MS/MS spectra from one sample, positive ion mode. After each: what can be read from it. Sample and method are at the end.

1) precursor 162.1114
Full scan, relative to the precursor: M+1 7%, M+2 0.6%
102.0903:34.4 [C5H12NO+ loss of C2H4O2]
103.0378:10.8 [C4H7O3+ loss of C3H9N]
162.1118:100.0 [C7H16NO3+ (precursor)]
Best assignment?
The ion is C7H16NO3+. It comes off at 6.7 min. Energy setting: 10.5.

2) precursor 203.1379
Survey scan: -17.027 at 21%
100.0748:100.0 [C5H10NO+]
114.0896:7.2 [C6H12NO+ loss of C3H7NO2]
126.0905:14.2 [C7H12NO+ loss of C2H7NO2]
143.1158:4.3 [C7H15N2O+ loss of C2H4O2]
159.0442:5.3
203.1372:6.0 [C9H19N2O3+ (precursor)]
Best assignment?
The ion is C9H19N2O3+. It comes off at 6.8 min. Energy setting: 14.

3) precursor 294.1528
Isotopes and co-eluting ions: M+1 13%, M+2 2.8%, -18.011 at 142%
100.0374:9.4 [C4H6NO2+]
101.0573:13.8
112.0379:7.5 [C5H6NO2+]
127.0379:7.7 [C6H7O3+]
128.1062:9.1 [C7H14NO+]
132.1012:27.3 [C6H14NO2+]
142.1205:9.1 [C8H16NO+]
143.0575:6.9
144.1016:13.3
160.1316:65.9 [C8H18NO2+]
161.0668:7.5
170.1133:8.1
194.1163:6.7 [C11H16NO2+]
210.1094:18.1 [C11H16NO3+ loss of CH8O4]
212.1263:25.0 [C11H18NO3+ loss of CH6O4]
222.0738:8.8
230.1371:100.0 [C11H20NO4+ loss of CH2O2 + H2O]
240.0849:11.6
258.0909:8.9
258.1304:49.5 [C12H20NO5+ loss of 2 H2O]
276.1046:7.0
276.1416:32.2 [C12H22NO6+ loss of H2O]
Annotation?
Ion C12H24NO7+, likely [M+H]+ of C12H23NO7; structure open. It comes off at 6.8 min. Energy setting: 21.

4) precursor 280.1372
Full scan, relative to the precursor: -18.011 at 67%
102.0893:27.0
108.0428:15.5 [C6H6NO+]
114.0888:19.2
118.0852:26.4 [C5H12NO2+]
126.0899:7.5 [C7H12NO+]
127.0376:8.6 [C6H7O3+]
130.0851:89.1 [C6H12NO2+]
143.1162:8.0
145.0474:8.6 [C6H9O4+]
150.0905:48.8 [C9H12NO+]
154.0832:9.2
161.0671:8.2
196.0954:71.5 [C10H14NO3+ loss of CH8O4]
198.1088:22.9
202.0877:9.8
216.1211:100.0 [C10H18NO4+ loss of CH2O2 + H2O]
217.1220:10.0
234.1288:11.3
243.1054:7.3
244.1153:56.0 [C11H18NO5+ loss of 2 H2O]
262.1281:43.3
280.1343:32.9 [C11H22NO7+ (precursor)]
What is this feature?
Ion C11H22NO7+, likely [M+H]+ of C11H21NO7; structure open. It comes off at 6.9 min. Energy setting: 20.
Possible structures for C11H21NO7 [M+H]+ (probability): 0.10 CC(C)C(NCC(=O)C(O)C(O)C(O)CO)C(=O)O | 0.08 N-(1-Deoxy-1-fructosyl)valine, CC(C)C(NCC1(O)OC(CO)C(O)C1O)C(=O)O | 0.03 N-(1-deoxy-fructopyranos-1-yl)-valine betaine, CC(C)C(NCC1(O)OCC(O)C(O)C1O)C(=O)O | 0.79 not listed

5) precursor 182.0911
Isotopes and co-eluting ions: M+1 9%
109.0748:100.0 [C6H9N2+ loss of C2H3NO2]
110.0786:7.3
136.0850:50.5 [C7H10N3+ loss of CH2O2]
137.0886:7.6
138.0999:10.1
154.0645:5.6
165.0648:4.7 [C8H9N2O2+ loss of NH3]
182.0908:89.6 [C8H12N3O2+ (precursor)]
Identity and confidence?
Ion C8H12N3O2+, likely [M+H]+ of C8H11N3O2; structure open. It comes off at 7.0 min. Energy setting: 12.1.
Possible structures for C8H11N3O2 [M+H]+ (probability): 0.34 CC1NC(C(=O)O)Cc2[nH]cnc21 | 0.05 CC1(C(=O)O)Cc2nc[nH]c2CN1 | 0.61 not listed

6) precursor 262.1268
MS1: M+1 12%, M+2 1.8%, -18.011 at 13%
101.0219:5.4 [C4H5O3+]
102.0886:8.6
112.0396:7.7
112.0746:8.8 [C6H10NO+]
114.0903:8.7 [C6H12NO+]
118.0864:25.6
130.0839:26.4
143.0564:12.3
150.0897:11.9 [C9H12NO+]
154.0850:8.2 [C8H12NO2+]
156.0965:8.5
161.0688:9.6
172.0974:6.6
180.0997:10.9 [C10H14NO2+ loss of CH6O4]
184.0934:7.1
196.0951:14.5 [C10H14NO3+ loss of CH6O3]
198.1106:39.3 [C10H16NO3+ loss of CH2O2 + H2O]
216.1211:100.0 [C10H18NO4+ loss of CH2O2]
217.1244:12.0
244.1156:41.9 [C11H18NO5+ loss of H2O]
245.1209:5.8
262.1259:35.2 [C11H20NO6+ (precursor)]
What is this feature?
The ion is C11H20NO6+. It comes off at 7.1 min. Energy setting: 19.
Possible structures for C11H21NO7 [M+H-H2O]+ (probability): 0.14 CC(C)C(NCC(=O)C(O)C(O)C(O)CO)C(=O)O | 0.08 N-(1-deoxy-fructopyranos-1-yl)-valine betaine, CC(C)C(NCC1(O)OCC(O)C(O)C1O)C(=O)O | 0.07 N-(1-Deoxy-1-fructosyl)valine, CC(C)C(NCC1(O)OC(CO)C(O)C1O)C(=O)O | 0.71 not listed

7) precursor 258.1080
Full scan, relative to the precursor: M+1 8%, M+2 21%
104.1059:100.0 [C5H14NO+]
124.9987:22.8 [C2H6O4P+]
166.0609:5.0 [C5H13NO3P+ loss of C3H8O3]
184.0721:9.4 [C5H15NO4P+ loss of C3H6O2]
258.1075:8.6 [C8H21NO6P+ (precursor)]
What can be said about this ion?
The ion is C8H21NO6P+. It comes off at 7.1 min. Energy setting: 18.

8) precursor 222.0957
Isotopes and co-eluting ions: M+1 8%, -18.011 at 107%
102.0532:8.8 [C4H8NO2+]
111.0647:5.5
119.0466:4.4
124.0742:100.0 [C7H10NO+ loss of CH6O5]
125.0816:5.2
126.0541:5.8 [C6H8NO2+ loss of C2H8O4]
131.0560:8.7
138.9467:5.9
140.0692:15.4 [C7H10NO2+ loss of CH6O4]
142.0850:7.0 [C7H12NO2+ loss of CH4O4]
154.0626:13.3
158.0788:16.4 [C7H12NO3+ loss of CH2O2 + H2O]
181.0741:16.5
186.0742:77.8 [C8H12NO4+ loss of 2 H2O]
187.0763:5.4
204.0844:30.3 [C8H14NO5+ loss of H2O]
205.0886:6.1
222.0937:16.3 [C8H16NO6+ (precursor)]
Best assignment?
Ion C8H16NO6+, likely [M+H]+ of C8H15NO6; structure open. It comes off at 7.3 min. Energy setting: 15.3.

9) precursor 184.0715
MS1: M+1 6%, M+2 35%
102.0533:13.2
104.1075:9.3
110.0583:4.8
114.0649:5.3
124.9983:100.0 [C2H6O4P+ loss of C3H9N]
138.0930:7.3
139.0824:5.0
140.0695:5.5
142.0848:4.3
154.0494:7.2
155.1483:5.0
156.0661:4.5
164.0696:6.9
166.0625:6.7
166.0835:11.2
168.0974:5.4
184.0712:90.0 [C5H15NO4P+ (precursor)]
Best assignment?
The ion is C5H15NO4P+. Possibly formed in the source. It comes off at 7.3 min. Energy setting: 12.

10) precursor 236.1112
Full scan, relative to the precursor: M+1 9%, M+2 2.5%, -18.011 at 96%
104.0699:5.4 [C4H10NO2+]
114.0536:9.4 [C5H8NO2+]
116.0695:6.6 [C5H10NO2+]
128.0689:15.4 [C6H10NO2+]
132.0647:5.1 [C5H10NO3+]
140.0675:4.3
146.0811:5.2
164.0687:13.4 [C9H10NO2+ loss of H8O4]
182.0795:26.4 [C9H12NO3+ loss of 3 H2O]
200.0896:26.7 [C9H14NO4+ loss of 2 H2O]
218.1006:100.0 [C9H16NO5+ loss of H2O]
236.1093:10.2 [C9H18NO6+ (precursor)]
Which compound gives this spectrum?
Ion C9H18NO6+, likely [M+H]+ of C9H17NO6; structure open. It comes off at 7.3 min. Energy setting: 16.

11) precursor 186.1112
100.0724:3.2
102.0540:1.2 [C4H8NO2+ loss of C5H8O]
103.0866:1.1
106.0640:1.7 [C7H8N+ loss of C2H8O3]
116.0708:1.9
122.0560:1.8
122.0948:1.7 [C8H12N+ loss of CH2O2 + H2O]
131.0485:1.9
140.0681:3.7
142.0844:6.8 [C7H12NO2+ loss of C2H4O]
143.0924:1.7
168.1001:27.2 [C9H14NO2+ loss of H2O]
169.1026:3.3
170.0789:1.4 [C8H12NO3+ loss of CH4]
186.1109:100.0 [C9H16NO3+ (precursor)]
Identity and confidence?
Ion C9H16NO3+, likely [M+H]+ of C9H15NO3; structure open. It comes off at 7.4 min. Energy setting: 12.
Possible structures for C9H15NO3 [M+H]+ (probability): 0.43 Ecgonine, CN1C2CCC1C(C(=O)O)C(O)C2 | 0.57 not listed

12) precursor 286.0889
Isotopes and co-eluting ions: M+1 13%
104.1055:4.5
124.0379:100.0 [C6H6NO2+]
Best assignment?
The ion is C12H16NO7+. It comes off at 7.4 min. Energy setting: 20.
Possible structures for C12H16NO7 [M]+ (probability): 0.42 N-Glucosylnicotinate, O=C(O)c1ccc[n+](C2OC(CO)C(O)C(O)C2O)c1 | 0.58 not listed

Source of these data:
Organism: Homo sapiens
MS platform: Agilent 6550 QTOF
Clinical group: unexplained infertility
Material: follicular fluid
Method: HILIC positive mode
Sample: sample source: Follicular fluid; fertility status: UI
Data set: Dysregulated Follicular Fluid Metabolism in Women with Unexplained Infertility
